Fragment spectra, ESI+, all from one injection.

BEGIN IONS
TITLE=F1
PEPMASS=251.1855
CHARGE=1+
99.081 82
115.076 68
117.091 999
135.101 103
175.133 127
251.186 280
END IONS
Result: Ion C12H27O5+, likely [M+H]+ of C12H26O5; structure open. Class: Organooxygen compounds.
Peaks: 99.081: C6H11O+ | 115.076: C6H11O2+ | 117.091: C6H13O2+ | 135.101: C6H15O3+ | 175.133: C9H19O3+ loss of C3H8O2 | 251.186: C12H27O5+ (precursor)
Ranked candidates for C12H26O5 [M+H]+: CC(O)COCC(C)OC(C)COCC(C)O, p=29% | Tetrapropylene glycol, CC(O)COC(C)COC(C)COC(C)CO, p=18% | CC(O)COC(C)COCC(C)OCC(C)O, p=17% | 1-[2-[2-(2-hydroxypropoxy)propoxy]propoxy]propan-2-ol, CC(O)COCC(C)OCC(C)OCC(C)O, p=9% | 3-[3-[3-(3-hydroxypropoxy)propoxy]propoxy]propan-1-ol, OCCCOCCCOCCCOCCCO, p=9% | none of these, p=18%

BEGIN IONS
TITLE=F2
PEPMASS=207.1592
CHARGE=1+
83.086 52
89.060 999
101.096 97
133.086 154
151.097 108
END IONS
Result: [M+H]+ of C10H22O4: Triethylene glycol monobutyl ether, CCCCOCCOCCOCCO. Class: Organooxygen compounds.
Peaks: 83.086: C6H11+ | 89.060: C4H9O2+ from *CCOCCO | 101.096: C6H13O+ from *CCOCCCC | 133.086: C6H13O3+ from *CCOCCOCCO | 151.097: C6H15O4+ from *OCCOCCOCCO
Ranked candidates for C10H22O4 [M+H]+: Triethylene glycol monobutyl ether, CCCCOCCOCCOCCO, p=98% | none of these, p=2%

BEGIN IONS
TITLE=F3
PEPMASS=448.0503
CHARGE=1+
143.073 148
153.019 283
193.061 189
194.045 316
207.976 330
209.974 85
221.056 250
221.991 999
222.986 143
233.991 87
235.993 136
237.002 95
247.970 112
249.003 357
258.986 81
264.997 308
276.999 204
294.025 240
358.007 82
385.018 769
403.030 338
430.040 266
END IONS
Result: Ion C19H19BrN3O5+, likely [M+H]+ of C19H18BrN3O5; structure open.
Peaks: 143.073: C10H9N+• | 153.019: C7H5O4+ | 193.061: C9H9N2O3+ | 194.045: C9H8NO4+ | 207.976: C9H7BrN+ | 221.056: C10H9N2O4+ | 221.991: C10H9BrN+ | 233.991: C11H9BrN+ | 247.970: C11H7BrNO+ | 249.003: C11H10BrN2+ | 258.986: C12H8BrN2+ | 264.997: C11H10BrN2O+ | 276.999: C12H10BrN2O+ | 294.025: C12H13BrN3O+ | 358.007: C17H13BrNO3+ loss of C2H6N2O2 | 385.018: C18H14BrN2O3+ loss of CH5NO2 | 403.030: C18H16BrN2O4+ loss of CH3NO | 430.040: C19H17BrN3O4+ loss of H2O

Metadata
Instrument: Q Exactive
Preparation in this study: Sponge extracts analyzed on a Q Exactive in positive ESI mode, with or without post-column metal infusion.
Method: positive mode, no metal infusion
Material: sponge extract
Study: 06102022 QE pos-mode
Repository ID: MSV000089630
